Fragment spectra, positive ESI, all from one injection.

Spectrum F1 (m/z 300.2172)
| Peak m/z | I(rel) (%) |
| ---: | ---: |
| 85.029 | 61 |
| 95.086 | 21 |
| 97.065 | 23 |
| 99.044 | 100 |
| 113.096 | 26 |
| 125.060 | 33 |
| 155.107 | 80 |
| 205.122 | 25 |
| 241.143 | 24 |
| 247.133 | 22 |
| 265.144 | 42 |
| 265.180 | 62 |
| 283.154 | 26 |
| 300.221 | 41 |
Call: Composition C16H30NO4+; not identified further. (p = 0.97). tR 393 s.
Annotated peaks: 265.180 C16H25O3+ (loss of H2O + NH3); 241.143 C13H21O4+ (loss of C3H9N); 205.122 C13H17O2+ (loss of C3H13NO2); 155.107 C9H15O2+; 125.060 C7H9O2+; 113.096 C7H13O+; 99.044 C5H7O2+; 97.065 C6H9O+; 95.086 C7H11+; 85.029 C4H5O2+

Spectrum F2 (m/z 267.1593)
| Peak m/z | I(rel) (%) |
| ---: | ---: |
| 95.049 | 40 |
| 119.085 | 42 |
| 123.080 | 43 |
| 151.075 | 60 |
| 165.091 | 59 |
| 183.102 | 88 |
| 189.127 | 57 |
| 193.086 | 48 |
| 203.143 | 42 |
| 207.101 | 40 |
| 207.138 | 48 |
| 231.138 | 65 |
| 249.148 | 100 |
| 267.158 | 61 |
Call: Composition C15H23O4+; not identified further. (p = 1.00). tR 392 s.
Annotated peaks: 267.158 precursor; 249.148 C15H21O3+ (loss of H2O); 231.138 C15H19O2+ (loss of 2 H2O); 207.138 C13H19O2+ (loss of C2H4O2); 207.101 C12H15O3+ (loss of C3H8O); 203.143 C14H19O+ (loss of CH2O2 + H2O); 193.086 C11H13O3+ (loss of C4H10O); 189.127 C13H17O+ (loss of C2H6O3); 183.102 C10H15O3+ (loss of C5H8O); 165.091 C10H13O2+; 151.075 C9H11O2+; 119.085 C9H11+; 95.049 C6H7O+

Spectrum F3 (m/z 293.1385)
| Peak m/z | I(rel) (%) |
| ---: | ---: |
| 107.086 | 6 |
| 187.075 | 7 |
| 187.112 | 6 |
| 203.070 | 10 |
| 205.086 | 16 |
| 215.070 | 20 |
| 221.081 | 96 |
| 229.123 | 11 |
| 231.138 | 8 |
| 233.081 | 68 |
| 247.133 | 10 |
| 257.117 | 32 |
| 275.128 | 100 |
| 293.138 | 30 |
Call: C16H21O5+; most likely C16H20O5 as [M+H]+. No structure assigned. (p = 0.79). tR 409 s.
Annotated peaks: 293.138 precursor; 275.128 C16H19O4+ (loss of H2O); 257.117 C16H17O3+ (loss of 2 H2O); 247.133 C15H19O3+ (loss of CH2O2); 233.081 C13H13O4+ (loss of C3H8O); 231.138 C15H19O2+ (loss of CH2O3); 229.123 C15H17O2+ (loss of CH2O2 + H2O); 221.081 C12H13O4+ (loss of C4H8O); 215.070 C13H11O3+ (loss of C3H10O2); 205.086 C12H13O3+ (loss of C4H8O2); 203.070 C12H11O3+ (loss of C4H10O2); 187.112 C13H15O+; 187.075 C12H11O2+; 107.086 C8H11+

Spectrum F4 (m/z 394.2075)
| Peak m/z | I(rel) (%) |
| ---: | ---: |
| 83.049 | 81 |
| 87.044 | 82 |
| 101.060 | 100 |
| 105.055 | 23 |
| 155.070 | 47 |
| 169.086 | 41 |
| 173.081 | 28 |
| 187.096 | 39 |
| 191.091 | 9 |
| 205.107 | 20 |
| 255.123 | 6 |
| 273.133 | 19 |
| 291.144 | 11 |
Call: C17H32NO9+; most likely C17H28O9 as [M+NH4]+. No structure assigned. Likely class: Carboxylic acids and derivatives. (p = 1.00). tR 413 s.
Possible structures for C17H28O9 [M+NH4]+ (probability): CCC(O)CC(=O)OC(C)CC(=O)OC(C)CC(=O)OC(C)CC(=O)O (in silico): 9%; COC(=O)CC(C)OC(=O)CC(C)OC(=O)CC(C)OC(=O)CC(C)O (in silico): 3%; something else: 88%
Annotated peaks: 291.144 C13H23O7+; 273.133 C13H21O6+; 205.107 C9H17O5+; 191.091 C8H15O5+; 187.096 C9H15O4+; 173.081 C8H13O4+; 169.086 C9H13O3+; 155.070 C8H11O3+; 105.055 C4H9O3+; 101.060 C5H9O2+; 87.044 C4H7O2+; 83.049 C5H7O+

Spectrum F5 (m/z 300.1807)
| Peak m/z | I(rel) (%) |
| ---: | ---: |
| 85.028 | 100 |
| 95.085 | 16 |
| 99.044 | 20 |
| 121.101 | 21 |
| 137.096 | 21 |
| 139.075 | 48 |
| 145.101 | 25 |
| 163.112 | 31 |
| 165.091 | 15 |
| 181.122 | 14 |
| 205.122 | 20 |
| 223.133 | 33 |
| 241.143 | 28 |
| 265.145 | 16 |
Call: Composition C15H26NO5+; not identified further. (p = 1.00). tR 391 s.
Annotated peaks: 241.143 C13H21O4+ (loss of C2H5NO); 223.133 C13H19O3+ (loss of C2H7NO2); 205.122 C13H17O2+ (loss of C2H9NO3); 181.122 C11H17O2+; 165.091 C10H13O2+; 163.112 C11H15O+; 139.075 C8H11O2+; 137.096 C9H13O+; 99.044 C5H7O2+; 95.085 C7H11+; 85.028 C4H5O2+

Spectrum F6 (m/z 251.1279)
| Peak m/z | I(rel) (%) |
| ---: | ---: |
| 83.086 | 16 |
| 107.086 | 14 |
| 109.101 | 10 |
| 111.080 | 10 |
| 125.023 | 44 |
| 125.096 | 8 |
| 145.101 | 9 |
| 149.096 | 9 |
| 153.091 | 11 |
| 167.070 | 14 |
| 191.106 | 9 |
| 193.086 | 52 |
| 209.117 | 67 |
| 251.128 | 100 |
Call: Composition C14H19O4+; not identified further. (p = 1.00). tR 420 s.
Annotated peaks: 251.128 precursor; 209.117 C12H17O3+ (loss of C2H2O); 193.086 C11H13O3+ (loss of C3H6O); 191.106 C12H15O2+ (loss of C2H4O2); 167.070 C9H11O3+ (loss of C5H8O); 153.091 C9H13O2+ (loss of C5H6O2); 149.096 C10H13O+; 125.096 C8H13O+; 125.023 C6H5O3+; 111.080 C7H11O+; 109.101 C8H13+; 107.086 C8H11+; 83.086 C6H11+

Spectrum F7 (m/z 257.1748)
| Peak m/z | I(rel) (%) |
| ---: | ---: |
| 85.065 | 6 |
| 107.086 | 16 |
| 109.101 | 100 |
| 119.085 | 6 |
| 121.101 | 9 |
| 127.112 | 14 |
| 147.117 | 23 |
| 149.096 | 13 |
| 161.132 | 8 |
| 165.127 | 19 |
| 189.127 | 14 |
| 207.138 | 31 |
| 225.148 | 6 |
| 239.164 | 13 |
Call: C14H25O4+; most likely C14H24O4 as [M+H]+. No structure assigned. (p = 0.92). tR 407 s.
Annotated peaks: 239.164 C14H23O3+ (loss of H2O); 225.148 C13H21O3+ (loss of CH4O); 207.138 C13H19O2+ (loss of CH6O2); 189.127 C13H17O+ (loss of CH8O3); 165.127 C11H17O+ (loss of C3H8O3); 161.132 C12H17+ (loss of C2H8O4); 147.117 C11H15+; 127.112 C8H15O+; 119.085 C9H11+; 109.101 C8H13+; 107.086 C8H11+; 85.065 C5H9O+

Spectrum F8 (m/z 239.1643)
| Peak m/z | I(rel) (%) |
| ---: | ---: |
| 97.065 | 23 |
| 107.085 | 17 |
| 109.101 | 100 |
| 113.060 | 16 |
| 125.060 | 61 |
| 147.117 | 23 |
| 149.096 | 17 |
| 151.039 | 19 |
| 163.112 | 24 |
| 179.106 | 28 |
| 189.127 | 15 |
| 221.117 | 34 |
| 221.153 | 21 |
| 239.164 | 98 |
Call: Composition C14H23O3+; not identified further. (p = 1.00). tR 407 s.
Annotated peaks: 239.164 precursor; 221.153 C14H21O2+ (loss of H2O); 189.127 C13H17O+ (loss of CH6O2); 179.106 C11H15O2+ (loss of C3H8O); 163.112 C11H15O+ (loss of C3H8O2); 149.096 C10H13O+ (loss of C4H10O2); 147.117 C11H15+ (loss of C3H8O3); 125.060 C7H9O2+; 113.060 C6H9O2+; 109.101 C8H13+; 107.085 C8H11+; 97.065 C6H9O+

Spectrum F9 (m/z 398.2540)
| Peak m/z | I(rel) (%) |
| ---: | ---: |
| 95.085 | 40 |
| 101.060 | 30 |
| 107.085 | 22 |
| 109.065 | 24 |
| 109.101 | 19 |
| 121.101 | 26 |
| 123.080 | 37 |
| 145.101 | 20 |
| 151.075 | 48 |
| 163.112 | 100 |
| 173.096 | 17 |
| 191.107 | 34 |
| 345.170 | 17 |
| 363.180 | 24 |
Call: C21H36NO6+; most likely C21H32O6 as [M+NH4]+. No structure assigned. (p = 0.91). tR 396 s.
Annotated peaks: 191.107 C12H15O2+; 173.096 C12H13O+; 163.112 C11H15O+; 151.075 C9H11O2+; 109.101 C8H13+; 109.065 C7H9O+; 107.085 C8H11+; 101.060 C5H9O2+; 95.085 C7H11+

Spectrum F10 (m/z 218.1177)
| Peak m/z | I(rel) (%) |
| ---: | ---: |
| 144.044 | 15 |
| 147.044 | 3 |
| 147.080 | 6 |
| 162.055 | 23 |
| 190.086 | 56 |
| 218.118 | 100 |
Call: C13H16NO2+; most likely C13H15NO2 as [M+H]+. No structure assigned. (p = 0.89). tR 420 s.
Possible structures for C13H15NO2 [M+H]+ (probability): 2,4-diethoxyquinoline, CCOc1cc(OCC)c2ccccc2n1: 22%; something else: 78%
Annotated peaks: 218.118 precursor; 190.086 C11H12NO2+ (loss of C2H4); 162.055 C9H8NO2+ (loss of C4H8); 147.080 C10H11O+ (loss of C3H5NO); 147.044 C9H7O2+ (loss of C4H9N); 144.044 C9H6NO+ (loss of C4H10O)

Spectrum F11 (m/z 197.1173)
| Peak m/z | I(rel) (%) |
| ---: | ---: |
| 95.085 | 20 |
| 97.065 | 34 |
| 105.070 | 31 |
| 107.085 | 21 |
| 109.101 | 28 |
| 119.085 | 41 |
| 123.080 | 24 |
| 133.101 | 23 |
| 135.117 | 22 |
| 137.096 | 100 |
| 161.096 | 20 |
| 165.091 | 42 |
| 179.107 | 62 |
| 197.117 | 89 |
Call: Composition C11H17O3+; not identified further. (p = 1.00). tR 392 s.
Annotated peaks: 197.117 precursor; 179.107 C11H15O2+ (loss of H2O); 165.091 C10H13O2+ (loss of CH4O); 161.096 C11H13O+ (loss of 2 H2O); 137.096 C9H13O+ (loss of C2H4O2); 135.117 C10H15+ (loss of CH2O3); 119.085 C9H11+ (loss of C2H6O3); 109.101 C8H13+ (loss of C3H4O3); 107.085 C8H11+ (loss of C3H6O3); 105.070 C8H9+ (loss of C3H8O3); 97.065 C6H9O+; 95.085 C7H11+

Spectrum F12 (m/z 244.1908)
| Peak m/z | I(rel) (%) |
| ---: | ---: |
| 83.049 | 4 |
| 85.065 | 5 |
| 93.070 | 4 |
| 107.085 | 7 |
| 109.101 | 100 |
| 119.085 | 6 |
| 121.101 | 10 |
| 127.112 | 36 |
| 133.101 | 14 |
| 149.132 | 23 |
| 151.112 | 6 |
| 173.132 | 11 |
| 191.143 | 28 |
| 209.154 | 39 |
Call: Composition C13H26NO3+; not identified further. (p = 1.00). tR 404 s.
Annotated peaks: 209.154 C13H21O2+ (loss of H2O + NH3); 191.143 C13H19O+ (loss of 2 H2O + NH3); 173.132 C13H17+ (loss of H9NO3); 151.112 C10H15O+ (loss of C3H11NO2); 149.132 C11H17+ (loss of C2H9NO3); 127.112 C8H15O+; 119.085 C9H11+; 109.101 C8H13+; 107.085 C8H11+; 93.070 C7H9+; 85.065 C5H9O+; 83.049 C5H7O+

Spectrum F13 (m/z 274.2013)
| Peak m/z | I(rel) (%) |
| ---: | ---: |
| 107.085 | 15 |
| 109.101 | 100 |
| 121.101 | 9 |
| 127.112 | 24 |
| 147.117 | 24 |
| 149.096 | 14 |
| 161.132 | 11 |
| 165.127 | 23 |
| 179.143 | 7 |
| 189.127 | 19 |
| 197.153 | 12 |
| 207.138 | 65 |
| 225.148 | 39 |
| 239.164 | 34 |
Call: Composition C14H28NO4+; not identified further. (p = 1.00). tR 408 s.
Annotated peaks: 239.164 C14H23O3+ (loss of H2O + NH3); 225.148 C13H21O3+ (loss of CH7NO); 207.138 C13H19O2+ (loss of CH9NO2); 197.153 C12H21O2+ (loss of C2H7NO2); 189.127 C13H17O+ (loss of CH11NO3); 179.143 C12H19O+ (loss of C2H9NO3); 165.127 C11H17O+; 161.132 C12H17+; 149.096 C10H13O+; 147.117 C11H15+; 127.112 C8H15O+; 109.101 C8H13+; 107.085 C8H11+

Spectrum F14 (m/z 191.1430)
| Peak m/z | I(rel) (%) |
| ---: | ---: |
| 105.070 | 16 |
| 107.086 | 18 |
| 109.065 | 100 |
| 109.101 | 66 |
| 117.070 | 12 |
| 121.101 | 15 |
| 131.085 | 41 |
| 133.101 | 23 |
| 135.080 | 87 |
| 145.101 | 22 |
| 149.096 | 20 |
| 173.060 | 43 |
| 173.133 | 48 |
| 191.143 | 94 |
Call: Composition C13H19O+; not identified further. (p = 1.00). tR 388 s.
Annotated peaks: 191.143 precursor; 173.133 C13H17+ (loss of H2O); 149.096 C10H13O+ (loss of C3H6); 135.080 C9H11O+ (loss of C4H8); 131.085 C10H11+ (loss of C3H8O); 117.070 C9H9+ (loss of C4H10O); 109.101 C8H13+ (loss of C5H6O); 109.065 C7H9O+ (loss of C6H10); 107.086 C8H11+ (loss of C5H8O); 105.070 C8H9+ (loss of C5H10O)

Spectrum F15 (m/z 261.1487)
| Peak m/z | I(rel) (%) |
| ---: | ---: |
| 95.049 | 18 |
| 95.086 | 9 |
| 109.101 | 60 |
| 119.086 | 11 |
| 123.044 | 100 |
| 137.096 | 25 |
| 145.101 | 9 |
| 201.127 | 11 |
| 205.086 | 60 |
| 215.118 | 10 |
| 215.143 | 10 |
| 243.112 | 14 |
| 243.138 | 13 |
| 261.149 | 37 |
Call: Composition C16H21O3+; not identified further. (p = 0.99). tR 410 s.
Annotated peaks: 261.149 precursor; 243.138 C16H19O2+ (loss of H2O); 215.143 C15H19O+ (loss of CH2O2); 205.086 C12H13O3+ (loss of C4H8); 201.127 C14H17O+ (loss of C2H4O2); 137.096 C9H13O+; 123.044 C7H7O2+; 119.086 C9H11+; 109.101 C8H13+; 95.086 C7H11+; 95.049 C6H7O+

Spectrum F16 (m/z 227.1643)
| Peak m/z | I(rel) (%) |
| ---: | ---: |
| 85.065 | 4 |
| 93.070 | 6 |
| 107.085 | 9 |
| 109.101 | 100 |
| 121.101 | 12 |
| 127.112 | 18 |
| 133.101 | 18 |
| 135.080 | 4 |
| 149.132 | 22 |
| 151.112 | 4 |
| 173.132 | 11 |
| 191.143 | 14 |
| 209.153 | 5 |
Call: C13H23O3+; most likely C13H22O3 as [M+H]+. No structure assigned. (p = 0.92). tR 403 s.
Annotated peaks: 209.153 C13H21O2+ (loss of H2O); 191.143 C13H19O+ (loss of 2 H2O); 173.132 C13H17+ (loss of 3 H2O); 151.112 C10H15O+ (loss of C3H8O2); 149.132 C11H17+ (loss of C2H6O3); 127.112 C8H15O+; 109.101 C8H13+; 107.085 C8H11+; 93.070 C7H9+; 85.065 C5H9O+

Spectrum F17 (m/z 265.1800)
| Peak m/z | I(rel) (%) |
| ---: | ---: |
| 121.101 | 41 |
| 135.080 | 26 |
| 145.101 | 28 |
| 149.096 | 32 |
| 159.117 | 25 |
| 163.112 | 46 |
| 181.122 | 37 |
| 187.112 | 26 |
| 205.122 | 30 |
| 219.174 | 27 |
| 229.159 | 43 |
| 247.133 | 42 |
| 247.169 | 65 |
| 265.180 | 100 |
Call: Composition C16H25O3+; not identified further. (p = 1.00). tR 393 s.
Annotated peaks: 265.180 precursor; 247.169 C16H23O2+ (loss of H2O); 229.159 C16H21O+ (loss of 2 H2O); 219.174 C15H23O+ (loss of CH2O2); 205.122 C13H17O2+ (loss of C3H8O); 187.112 C13H15O+ (loss of C3H10O2); 181.122 C11H17O2+ (loss of C5H8O); 163.112 C11H15O+; 159.117 C12H15+; 149.096 C10H13O+; 135.080 C9H11O+

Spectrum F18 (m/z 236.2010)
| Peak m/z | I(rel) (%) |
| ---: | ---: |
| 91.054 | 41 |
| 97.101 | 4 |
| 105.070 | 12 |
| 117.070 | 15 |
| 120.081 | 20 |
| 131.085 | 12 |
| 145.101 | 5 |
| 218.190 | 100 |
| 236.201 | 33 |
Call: C15H26NO+; most likely C15H25NO as [M+H]+. No structure assigned. Likely class: Benzene and substituted derivatives. (p = 0.99). tR 416 s.
Possible structures for C15H25NO [M+H]+ (probability): 2-amino-1-phenylnonan-3-ol, CCCCCCC(O)C(N)Cc1ccccc1: 23%; 2-amino-7-methyl-1-phenyloctan-3-ol, CC(C)CCCC(O)C(N)Cc1ccccc1: 4%; something else: 73%
Annotated peaks: 236.201 precursor; 218.190 C15H24N+ (loss of H2O); 120.081 C8H10N+; 117.070 C9H9+; 105.070 C8H9+; 97.101 C7H13+; 91.054 C7H7+

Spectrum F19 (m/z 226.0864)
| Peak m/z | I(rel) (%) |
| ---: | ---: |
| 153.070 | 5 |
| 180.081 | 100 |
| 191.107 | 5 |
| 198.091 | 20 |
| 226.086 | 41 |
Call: C14H12NO2+; most likely C14H11NO2 as [M+H]+. No structure assigned. (p = 0.95). tR 384 s.
Possible structures for C14H11NO2 [M+H]+ (probability): 6-[(E)-2-phenylethenyl]pyridine-2-carboxylic acid, O=C(O)c1cccc(C=Cc2ccccc2)n1: 43%; 5-[(E)-2-phenylethenyl]pyridine-2-carboxylic acid, O=C(O)c1ccc(C=Cc2ccccc2)cn1: 5%; something else: 52%
Annotated peaks: 226.086 precursor; 198.091 C13H12NO+ (loss of CO); 180.081 C13H10N+ (loss of CH2O2); 153.070 C12H9+ (loss of C2H3NO2)

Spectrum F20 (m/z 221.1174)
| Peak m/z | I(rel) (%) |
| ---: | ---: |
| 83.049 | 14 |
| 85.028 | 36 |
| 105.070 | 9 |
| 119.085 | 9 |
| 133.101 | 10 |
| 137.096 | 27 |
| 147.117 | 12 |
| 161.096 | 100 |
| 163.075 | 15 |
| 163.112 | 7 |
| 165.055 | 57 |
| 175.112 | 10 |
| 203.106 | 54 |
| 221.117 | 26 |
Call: Composition C13H17O3+; not identified further. (p = 1.00). tR 398 s.
Annotated peaks: 221.117 precursor; 203.106 C13H15O2+ (loss of H2O); 175.112 C12H15O+ (loss of CH2O2); 165.055 C9H9O3+ (loss of C4H8); 163.112 C11H15O+ (loss of C2H2O2); 163.075 C10H11O2+ (loss of C3H6O); 161.096 C11H13O+ (loss of C2H4O2); 147.117 C11H15+ (loss of C2H2O3); 137.096 C9H13O+ (loss of C4H4O2); 119.085 C9H11+; 105.070 C8H9+; 85.028 C4H5O2+; 83.049 C5H7O+

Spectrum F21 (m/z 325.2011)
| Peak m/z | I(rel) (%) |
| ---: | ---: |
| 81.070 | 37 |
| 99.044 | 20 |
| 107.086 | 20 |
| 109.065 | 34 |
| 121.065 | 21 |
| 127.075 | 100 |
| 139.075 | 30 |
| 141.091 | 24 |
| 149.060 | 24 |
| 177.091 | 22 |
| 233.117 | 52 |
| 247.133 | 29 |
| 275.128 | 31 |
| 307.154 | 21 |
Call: Composition C18H29O5+; not identified further. (p = 0.98). tR 398 s.
Annotated peaks: 247.133 C15H19O3+ (loss of C3H10O2); 177.091 C11H13O2+; 149.060 C9H9O2+; 141.091 C8H13O2+; 139.075 C8H11O2+; 127.075 C7H11O2+; 121.065 C8H9O+; 109.065 C7H9O+; 107.086 C8H11+; 99.044 C5H7O2+; 81.070 C6H9+

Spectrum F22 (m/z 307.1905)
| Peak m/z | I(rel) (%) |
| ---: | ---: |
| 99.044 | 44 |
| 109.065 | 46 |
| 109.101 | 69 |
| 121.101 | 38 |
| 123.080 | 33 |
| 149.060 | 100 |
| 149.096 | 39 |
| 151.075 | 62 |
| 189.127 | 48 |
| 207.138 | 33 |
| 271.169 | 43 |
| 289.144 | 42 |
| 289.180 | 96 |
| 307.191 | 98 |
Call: Composition C18H27O4+; not identified further. (p = 1.00). tR 392 s.
Annotated peaks: 307.191 precursor; 289.180 C18H25O3+ (loss of H2O); 271.169 C18H23O2+ (loss of 2 H2O); 207.138 C13H19O2+; 189.127 C13H17O+; 151.075 C9H11O2+; 149.096 C10H13O+; 149.060 C9H9O2+; 109.101 C8H13+; 109.065 C7H9O+; 99.044 C5H7O2+

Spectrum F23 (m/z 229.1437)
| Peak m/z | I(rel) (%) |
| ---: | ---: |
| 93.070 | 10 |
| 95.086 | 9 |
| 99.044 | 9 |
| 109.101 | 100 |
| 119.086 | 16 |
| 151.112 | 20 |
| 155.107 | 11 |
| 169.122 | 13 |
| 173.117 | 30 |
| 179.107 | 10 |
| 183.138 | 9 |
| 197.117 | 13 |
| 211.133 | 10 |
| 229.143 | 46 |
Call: C12H21O4+; most likely C12H20O4 as [M+H]+. No structure assigned. (p = 0.81). tR 399 s.
Annotated peaks: 229.143 precursor; 211.133 C12H19O3+ (loss of H2O); 197.117 C11H17O3+ (loss of CH4O); 183.138 C11H19O2+ (loss of CH2O2); 179.107 C11H15O2+ (loss of CH6O2); 173.117 C9H17O3+ (loss of C3H4O); 169.122 C10H17O2+ (loss of C2H4O2); 155.107 C9H15O2+ (loss of C3H6O2); 151.112 C10H15O+ (loss of C2H6O3); 119.086 C9H11+; 109.101 C8H13+; 99.044 C5H7O2+; 95.086 C7H11+; 93.070 C7H9+

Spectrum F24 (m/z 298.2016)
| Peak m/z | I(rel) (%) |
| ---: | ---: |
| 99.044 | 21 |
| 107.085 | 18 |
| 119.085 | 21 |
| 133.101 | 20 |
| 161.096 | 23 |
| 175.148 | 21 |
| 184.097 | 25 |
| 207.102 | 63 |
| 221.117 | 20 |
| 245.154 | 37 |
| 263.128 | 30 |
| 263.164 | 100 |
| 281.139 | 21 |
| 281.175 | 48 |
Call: Composition C16H28NO4+; not identified further. (p = 1.00). tR 418 s.
Annotated peaks: 281.175 C16H25O4+ (loss of NH3); 263.164 C16H23O3+ (loss of H2O + NH3); 245.154 C16H21O2+ (loss of 2 H2O + NH3); 221.117 C13H17O3+ (loss of C3H11NO); 184.097 C9H14NO3+; 175.148 C13H19+; 161.096 C11H13O+; 119.085 C9H11+; 107.085 C8H11+; 99.044 C5H7O2+

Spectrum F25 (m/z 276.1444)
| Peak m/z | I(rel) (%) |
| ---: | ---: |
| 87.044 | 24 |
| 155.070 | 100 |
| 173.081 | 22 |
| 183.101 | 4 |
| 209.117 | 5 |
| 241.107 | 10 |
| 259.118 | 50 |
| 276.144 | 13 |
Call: Composition C12H22NO6+; not identified further. (p = 1.00). tR 415 s.
Annotated peaks: 276.144 precursor; 259.118 C12H19O6+ (loss of NH3); 241.107 C12H17O5+ (loss of H2O + NH3); 183.101 C10H15O3+ (loss of C2H7NO3); 173.081 C8H13O4+; 155.070 C8H11O3+; 87.044 C4H7O2+

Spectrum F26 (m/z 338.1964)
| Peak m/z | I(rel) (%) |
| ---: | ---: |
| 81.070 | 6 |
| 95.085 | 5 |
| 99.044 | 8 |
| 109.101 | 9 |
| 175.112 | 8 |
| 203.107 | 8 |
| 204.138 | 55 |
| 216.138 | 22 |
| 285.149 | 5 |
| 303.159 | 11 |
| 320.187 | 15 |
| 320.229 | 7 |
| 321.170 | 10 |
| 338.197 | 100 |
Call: Composition C18H28NO5+; not identified further. (p = 1.00). tR 411 s.
Annotated peaks: 338.197 precursor; 321.170 C18H25O5+ (loss of NH3); 320.187 C18H26NO4+ (loss of H2O); 303.159 C18H23O4+ (loss of H2O + NH3); 285.149 C18H21O3+ (loss of 2 H2O + NH3); 216.138 C14H18NO+; 204.138 C13H18NO+; 203.107 C13H15O2+; 175.112 C12H15O+; 109.101 C8H13+; 99.044 C5H7O2+; 95.085 C7H11+; 81.070 C6H9+

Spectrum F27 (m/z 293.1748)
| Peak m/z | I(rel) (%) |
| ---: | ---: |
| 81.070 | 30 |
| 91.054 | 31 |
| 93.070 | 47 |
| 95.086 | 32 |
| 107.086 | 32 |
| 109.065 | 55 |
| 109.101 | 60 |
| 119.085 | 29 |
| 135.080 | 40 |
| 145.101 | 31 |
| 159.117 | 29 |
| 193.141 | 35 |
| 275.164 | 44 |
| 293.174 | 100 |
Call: Composition C17H25O4+; not identified further. (p = 1.00). tR 417 s.
Annotated peaks: 293.174 precursor; 275.164 C17H23O3+ (loss of H2O); 159.117 C12H15+; 135.080 C9H11O+; 119.085 C9H11+; 109.101 C8H13+; 109.065 C7H9O+; 107.086 C8H11+; 95.086 C7H11+; 93.070 C7H9+; 91.054 C7H7+; 81.070 C6H9+

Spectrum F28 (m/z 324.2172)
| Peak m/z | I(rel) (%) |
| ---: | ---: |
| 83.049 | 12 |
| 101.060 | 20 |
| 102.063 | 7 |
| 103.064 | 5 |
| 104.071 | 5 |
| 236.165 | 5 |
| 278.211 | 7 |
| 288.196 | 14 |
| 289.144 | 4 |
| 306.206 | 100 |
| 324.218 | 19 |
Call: Composition C18H30NO4+; not identified further. (p = 1.00). tR 394 s.
Annotated peaks: 324.218 precursor; 306.206 C18H28NO3+ (loss of H2O); 288.196 C18H26NO2+ (loss of 2 H2O); 278.211 C17H28NO2+ (loss of CH2O2); 236.165 C14H22NO2+ (loss of C4H8O2); 104.071 C4H10NO2+; 101.060 C5H9O2+; 83.049 C5H7O+

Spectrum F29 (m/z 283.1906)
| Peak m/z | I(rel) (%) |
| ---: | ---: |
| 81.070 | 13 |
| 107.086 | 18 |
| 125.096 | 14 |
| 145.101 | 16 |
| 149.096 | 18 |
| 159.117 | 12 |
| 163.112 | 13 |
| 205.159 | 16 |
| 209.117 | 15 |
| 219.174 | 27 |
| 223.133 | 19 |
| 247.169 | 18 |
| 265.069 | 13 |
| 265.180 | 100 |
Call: C16H27O4+; most likely C16H26O4 as [M+H]+. No structure assigned. (p = 0.94). tR 402 s.
Annotated peaks: 265.180 C16H25O3+ (loss of H2O); 247.169 C16H23O2+ (loss of 2 H2O); 223.133 C13H19O3+ (loss of C3H8O); 219.174 C15H23O+ (loss of CH2O2 + H2O); 209.117 C12H17O3+ (loss of C4H10O); 205.159 C14H21O+ (loss of C2H6O3); 163.112 C11H15O+; 149.096 C10H13O+; 125.096 C8H13O+; 107.086 C8H11+; 81.070 C6H9+

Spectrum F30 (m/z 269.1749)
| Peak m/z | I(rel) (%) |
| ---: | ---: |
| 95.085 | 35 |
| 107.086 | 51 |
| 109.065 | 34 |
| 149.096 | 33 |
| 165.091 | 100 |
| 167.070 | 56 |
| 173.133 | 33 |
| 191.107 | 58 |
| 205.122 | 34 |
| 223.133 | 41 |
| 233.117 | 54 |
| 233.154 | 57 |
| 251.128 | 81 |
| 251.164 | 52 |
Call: Composition C15H25O4+; not identified further. (p = 1.00). tR 398 s.
Annotated peaks: 251.164 C15H23O3+ (loss of H2O); 233.154 C15H21O2+ (loss of 2 H2O); 223.133 C13H19O3+ (loss of C2H6O); 205.122 C13H17O2+ (loss of C2H8O2); 191.107 C12H15O2+ (loss of C3H10O2); 173.133 C13H17+ (loss of C2H8O4); 167.070 C9H11O3+; 165.091 C10H13O2+; 149.096 C10H13O+; 109.065 C7H9O+; 107.086 C8H11+; 95.085 C7H11+

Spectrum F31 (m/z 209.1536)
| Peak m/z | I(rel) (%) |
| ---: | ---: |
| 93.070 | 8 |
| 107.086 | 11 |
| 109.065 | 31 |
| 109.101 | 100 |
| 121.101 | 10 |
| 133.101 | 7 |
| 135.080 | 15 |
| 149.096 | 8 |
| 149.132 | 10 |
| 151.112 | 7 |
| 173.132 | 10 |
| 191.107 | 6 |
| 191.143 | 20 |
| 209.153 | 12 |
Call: Composition C13H21O2+; not identified further. (p = 1.00). tR 405 s.
Annotated peaks: 209.153 precursor; 191.143 C13H19O+ (loss of H2O); 173.132 C13H17+ (loss of 2 H2O); 151.112 C10H15O+ (loss of C3H6O); 149.132 C11H17+ (loss of C2H4O2); 149.096 C10H13O+ (loss of C3H8O); 135.080 C9H11O+ (loss of C4H10O); 109.101 C8H13+; 109.065 C7H9O+; 107.086 C8H11+; 93.070 C7H9+

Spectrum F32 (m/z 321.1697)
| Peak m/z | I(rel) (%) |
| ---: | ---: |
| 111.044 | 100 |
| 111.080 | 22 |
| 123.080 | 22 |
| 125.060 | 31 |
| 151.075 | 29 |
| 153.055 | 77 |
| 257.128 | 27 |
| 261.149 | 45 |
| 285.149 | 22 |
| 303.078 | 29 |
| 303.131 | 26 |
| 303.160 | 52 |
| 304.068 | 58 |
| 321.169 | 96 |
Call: Composition C18H25O5+; not identified further. (p = 1.00). tR 387 s.
Annotated peaks: 321.169 precursor; 303.160 C18H23O4+ (loss of H2O); 285.149 C18H21O3+ (loss of 2 H2O); 261.149 C16H21O3+ (loss of C2H4O2); 153.055 C8H9O3+; 151.075 C9H11O2+; 125.060 C7H9O2+; 111.080 C7H11O+; 111.044 C6H7O2+

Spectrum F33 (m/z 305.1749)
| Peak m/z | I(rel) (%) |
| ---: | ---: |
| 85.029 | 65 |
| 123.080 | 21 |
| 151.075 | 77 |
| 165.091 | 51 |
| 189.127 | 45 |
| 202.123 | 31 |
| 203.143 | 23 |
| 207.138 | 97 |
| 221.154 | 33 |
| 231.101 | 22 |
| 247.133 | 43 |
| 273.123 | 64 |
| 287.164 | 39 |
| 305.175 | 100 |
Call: Composition C18H25O4+; not identified further. (p = 1.00). tR 405 s.
Annotated peaks: 305.175 precursor; 287.164 C18H23O3+ (loss of H2O); 247.133 C15H19O3+ (loss of C3H6O); 231.101 C14H15O3+ (loss of C4H10O); 221.154 C14H21O2+ (loss of C4H4O2); 207.138 C13H19O2+ (loss of C5H6O2); 203.143 C14H19O+; 189.127 C13H17O+; 165.091 C10H13O2+; 151.075 C9H11O2+; 85.029 C4H5O2+

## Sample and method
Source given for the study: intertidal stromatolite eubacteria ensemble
Mass spectrometer: Q Exactive
Run details: setting: stromatolite barrage pool; method: C18 reverse phase, positive ESI, Q Exactive; site: S7; material: pool water (dissolved organic matter)
Title: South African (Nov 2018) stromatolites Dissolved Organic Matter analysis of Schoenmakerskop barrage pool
